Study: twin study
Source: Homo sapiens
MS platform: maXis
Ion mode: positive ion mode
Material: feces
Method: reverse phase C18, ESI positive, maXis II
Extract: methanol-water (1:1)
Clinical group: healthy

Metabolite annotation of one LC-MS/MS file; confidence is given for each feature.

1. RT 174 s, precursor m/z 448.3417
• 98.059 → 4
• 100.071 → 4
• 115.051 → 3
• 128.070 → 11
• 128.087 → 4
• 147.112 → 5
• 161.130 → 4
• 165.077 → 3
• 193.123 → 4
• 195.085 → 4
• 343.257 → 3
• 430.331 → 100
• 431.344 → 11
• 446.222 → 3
Ion formula C27H46NO4+; adduct and structure open.
Fragment ions: 98.059 = C5H8NO+; 128.070 = C6H10NO2+; 430.331 = C27H44NO3+

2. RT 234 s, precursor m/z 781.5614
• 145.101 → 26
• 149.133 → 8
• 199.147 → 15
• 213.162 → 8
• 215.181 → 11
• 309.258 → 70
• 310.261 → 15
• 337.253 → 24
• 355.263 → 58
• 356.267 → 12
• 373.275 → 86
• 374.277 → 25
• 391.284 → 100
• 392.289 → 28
Ion formula C48H77O8+; adduct and structure open.
Fragment ions: 145.101 = C11H13+; 199.147 = C15H19+; 213.162 = C16H21+; 309.258 = C23H33+; 337.253 = C24H33O+; 355.263 = C24H35O2+; 391.284 = C24H39O4+

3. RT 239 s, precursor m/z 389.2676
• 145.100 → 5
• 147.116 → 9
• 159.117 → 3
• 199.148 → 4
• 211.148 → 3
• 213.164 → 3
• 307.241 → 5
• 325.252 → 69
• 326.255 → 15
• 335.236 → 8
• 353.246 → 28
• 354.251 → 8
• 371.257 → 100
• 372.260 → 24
Ion formula C24H37O4+; adduct and structure open. Likely class: Steroids and steroid derivatives.
Fragment ions: 145.100 = C11H13+; 147.116 = C11H15+; 307.241 = C23H31+; 325.252 = C23H33O+; 335.236 = C24H31O+; 353.246 = C24H33O2+; 371.257 = C24H35O3+

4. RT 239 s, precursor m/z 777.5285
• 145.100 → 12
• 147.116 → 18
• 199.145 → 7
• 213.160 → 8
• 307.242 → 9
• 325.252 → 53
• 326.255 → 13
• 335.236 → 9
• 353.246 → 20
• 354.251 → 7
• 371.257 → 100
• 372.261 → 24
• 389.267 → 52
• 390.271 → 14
Ion formula C48H73O8+; adduct and structure open. Likely class: Steroids and steroid derivatives.
Fragment ions: 145.100 = C11H13+; 147.116 = C11H15+; 307.242 = C23H31+; 325.252 = C23H33O+; 335.236 = C24H31O+; 353.246 = C24H33O2+; 371.257 = C24H35O3+; 389.267 = C24H37O4+

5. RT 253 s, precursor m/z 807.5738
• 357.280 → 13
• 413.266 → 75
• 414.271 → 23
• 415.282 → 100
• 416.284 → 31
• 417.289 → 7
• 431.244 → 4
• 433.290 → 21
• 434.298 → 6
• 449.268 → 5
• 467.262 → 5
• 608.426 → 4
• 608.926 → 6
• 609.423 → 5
Ion formula C48H80NaO8+; adduct and structure open.
Fragment ions: 433.290 = C24H42NaO5+; 467.262 = C25H39O8+

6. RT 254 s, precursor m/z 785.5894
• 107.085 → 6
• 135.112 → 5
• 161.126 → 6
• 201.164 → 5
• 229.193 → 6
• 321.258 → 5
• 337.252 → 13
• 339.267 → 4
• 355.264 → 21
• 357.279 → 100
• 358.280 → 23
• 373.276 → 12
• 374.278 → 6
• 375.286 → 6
Ion formula C48H81O8+; adduct and structure open.
Fragment ions: 107.085 = C8H11+; 201.164 = C15H21+; 229.193 = C17H25+; 337.252 = C24H33O+; 339.267 = C24H35O+; 357.279 = C24H37O2+; 375.286 = C24H39O3+
Ranked candidates for C24H40O4 [2M+H]+: Deoxycholic acid, CC(CCC(=O)O)C1CCC2C3CCC4CC(O)CCC4(C)C3CC(O)C12C 30%; ChenoDeoxyCholic acid, CC(CCC(=O)O)C1CCC2C3C(O)CC4CC(O)CCC4(C)C3CCC12C 13%; Hyodeoxycholic acid, CC(CCC(=O)O)C1CCC2C3CC(O)C4CC(O)CCC4(C)C3CCC12C 5%; CC(CCC(=O)O)C1CCC2C3CCC4CC(O)CCC4(C)C3C(O)CC12C 4%; 1beta,3alpha-Dihydroxy-5beta-cholan-24-oic Acid, CC(CCC(=O)O)C1CCC2C3CCC4CC(O)CC(O)C4(C)C3CCC12C 3%; something else 45%

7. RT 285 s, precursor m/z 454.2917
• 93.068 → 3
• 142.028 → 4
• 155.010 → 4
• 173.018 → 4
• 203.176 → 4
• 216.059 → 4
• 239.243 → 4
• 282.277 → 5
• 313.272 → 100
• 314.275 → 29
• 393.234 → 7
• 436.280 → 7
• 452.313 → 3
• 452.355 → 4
Lipid: LPE 16:0 (C21H44NO7P, [M+H]+).
Fragment ions: 282.277 = C18H36NO+; 313.272 = C19H37O3+; 436.280 = C21H43NO6P+

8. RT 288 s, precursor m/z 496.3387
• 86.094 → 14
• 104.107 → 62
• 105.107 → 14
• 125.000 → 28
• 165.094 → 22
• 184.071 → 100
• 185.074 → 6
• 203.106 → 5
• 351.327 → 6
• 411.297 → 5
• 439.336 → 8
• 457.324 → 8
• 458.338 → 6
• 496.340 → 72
Level 3: LPC 16:0 | C24H50NO7P | [M+H]+.
Fragment ions: 104.107 = C5H14NO+; 125.000 = C2H6O4P+; 184.071 = C9H12O4+•; 203.106 = C13H15O2+; 496.340 = C24H51NO7P+ precursor

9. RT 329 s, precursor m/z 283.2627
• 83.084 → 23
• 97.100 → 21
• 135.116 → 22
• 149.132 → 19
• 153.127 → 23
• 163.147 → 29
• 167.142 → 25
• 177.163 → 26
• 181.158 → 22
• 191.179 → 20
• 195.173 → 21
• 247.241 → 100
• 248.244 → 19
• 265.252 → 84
Ion formula C18H35O2+; adduct and structure open.
Fragment ions: 97.100 = C7H13+; 135.116 = C10H15+; 149.132 = C11H17+; 153.127 = C10H17O+; 167.142 = C11H19O+; 181.158 = C12H21O+; 195.173 = C13H23O+; 247.241 = C18H31+; 265.252 = C18H33O+

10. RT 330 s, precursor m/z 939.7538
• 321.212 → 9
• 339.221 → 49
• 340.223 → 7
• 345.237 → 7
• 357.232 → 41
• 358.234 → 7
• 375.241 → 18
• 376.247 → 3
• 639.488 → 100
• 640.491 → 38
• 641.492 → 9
No annotation.

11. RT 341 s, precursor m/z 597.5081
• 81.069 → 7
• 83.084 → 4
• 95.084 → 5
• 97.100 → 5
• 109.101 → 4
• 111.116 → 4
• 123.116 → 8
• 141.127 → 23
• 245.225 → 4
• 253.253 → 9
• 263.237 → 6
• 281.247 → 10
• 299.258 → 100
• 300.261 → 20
Ion formula C36H69O6+; adduct and structure open. Likely class: Fatty Acyls.
Fragment ions: 81.069 = C6H9+; 83.084 = C6H11+; 95.084 = C7H11+; 97.100 = C7H13+; 123.116 = C9H15+; 141.127 = C9H17O+; 263.237 = C18H31O+; 281.247 = C18H33O2+; 299.258 = C18H35O3+

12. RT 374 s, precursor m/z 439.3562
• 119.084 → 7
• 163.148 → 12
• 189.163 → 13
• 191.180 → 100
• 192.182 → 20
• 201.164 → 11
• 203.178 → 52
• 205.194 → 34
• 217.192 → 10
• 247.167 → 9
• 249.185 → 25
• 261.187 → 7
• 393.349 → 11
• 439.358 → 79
Ion formula C30H47O2+; adduct and structure open. Likely class: Prenol lipids.
Fragment ions: 163.148 = C12H19+; 189.163 = C14H21+; 191.180 = C14H23+; 201.164 = C15H21+; 203.178 = C15H23+; 205.194 = C15H25+; 247.167 = C16H23O2+; 249.185 = C16H25O2+; 393.349 = C29H45+; 439.358 = C30H47O2+ precursor

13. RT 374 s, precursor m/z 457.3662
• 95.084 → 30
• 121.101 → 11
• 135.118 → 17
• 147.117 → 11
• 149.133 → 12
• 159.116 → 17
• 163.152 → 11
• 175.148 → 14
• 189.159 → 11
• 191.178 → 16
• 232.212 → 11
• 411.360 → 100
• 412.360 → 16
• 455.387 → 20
Ion formula C30H49O3+; adduct and structure open. Likely class: Prenol lipids.
Fragment ions: 95.084 = C7H11+; 121.101 = C9H13+; 147.117 = C11H15+; 159.116 = C12H15+; 175.148 = C13H19+; 191.178 = C14H23+; 411.360 = C29H47O+
Ranked candidates for C30H48O3 [M+H]+: Betulinic Acid, C=C(C)C1CCC2(C(=O)O)CCC3(C)C(CCC4C5(C)CCC(O)C(C)(C)C5CCC43C)C12 7%; Oleanolic acid, CC1(C)CCC2(C(=O)O)CCC3(C)C(=CCC4C5(C)CCC(O)C(C)(C)C5CCC43C)C2C1 5%; Ursolic acid, CC1CCC2(C(=O)O)CCC3(C)C(=CCC4C5(C)CCC(O)C(C)(C)C5CCC43C)C2C1C 4%; something else 84%

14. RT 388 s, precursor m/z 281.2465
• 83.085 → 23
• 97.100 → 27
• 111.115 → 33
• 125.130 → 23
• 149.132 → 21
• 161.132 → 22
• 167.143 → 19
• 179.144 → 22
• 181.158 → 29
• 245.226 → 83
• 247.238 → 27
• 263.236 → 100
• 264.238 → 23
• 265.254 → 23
Ion formula C18H33O2+; adduct and structure open. Likely class: Fatty Acyls.
Fragment ions: 83.085 = C6H11+; 97.100 = C7H13+; 149.132 = C11H17+; 167.143 = C11H19O+; 181.158 = C12H21O+; 245.226 = C18H29+; 263.236 = C18H31O+

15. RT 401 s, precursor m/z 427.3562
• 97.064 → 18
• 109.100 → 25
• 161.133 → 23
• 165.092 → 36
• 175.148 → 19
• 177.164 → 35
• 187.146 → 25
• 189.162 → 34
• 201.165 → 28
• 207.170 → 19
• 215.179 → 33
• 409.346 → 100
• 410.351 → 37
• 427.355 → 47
Ion formula C29H47O2+; adduct and structure open.
Fragment ions: 97.064 = C6H9O+; 109.100 = C8H13+; 161.133 = C12H17+; 175.148 = C13H19+; 177.164 = C13H21+; 189.162 = C14H21+; 215.179 = C16H23+; 409.346 = C29H45O+; 427.355 = C29H47O2+ precursor

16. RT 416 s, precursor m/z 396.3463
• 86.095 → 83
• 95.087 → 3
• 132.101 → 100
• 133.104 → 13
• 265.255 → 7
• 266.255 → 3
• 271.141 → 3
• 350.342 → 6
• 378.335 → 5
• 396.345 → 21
[M+H]+ of FA 18:1 amide of leucine, C24H45NO3; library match, given at the level the spectrum supports.
Fragment ions: 132.101 = C6H14NO2+; 350.342 = C23H44NO+; 396.345 = C24H46NO3+ precursor

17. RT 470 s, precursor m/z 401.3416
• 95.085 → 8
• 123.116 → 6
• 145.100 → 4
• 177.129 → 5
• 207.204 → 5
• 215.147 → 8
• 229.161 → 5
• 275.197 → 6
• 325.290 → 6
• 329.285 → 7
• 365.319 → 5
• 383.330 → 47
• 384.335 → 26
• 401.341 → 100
Ion formula C27H45O2+; adduct and structure open.
Fragment ions: 95.085 = C7H11+; 123.116 = C9H15+; 145.100 = C11H13+; 365.319 = C27H41+; 383.330 = C27H43O+; 401.341 = C27H45O2+ precursor
Ranked candidates for C27H44O2 [M+H]+: alfacalcidol, C=C1C(=CC=C2CCCC3(C)C2CCC3C(C)CCCC(C)C)CC(O)CC1O 34%; 7-Dehydrocholesterol 5,6-oxide, CC(C)CCCC(C)C1CCC2C3=CC4OC45CC(O)CCC5(C)C3CCC21C 8%; cholesta-5,7-dien-3beta,25-diol, CC(CCCC(C)(C)O)C1CCC2C3=CC=C4CC(O)CCC4(C)C3CCC21C 6%; 7-alpha-hydroxy-4-cholesten-3-one, CC(C)CCCC(C)C1CCC2C3C(O)CC4=CC(=O)CCC4(C)C3CCC12C 5%; something else 47%
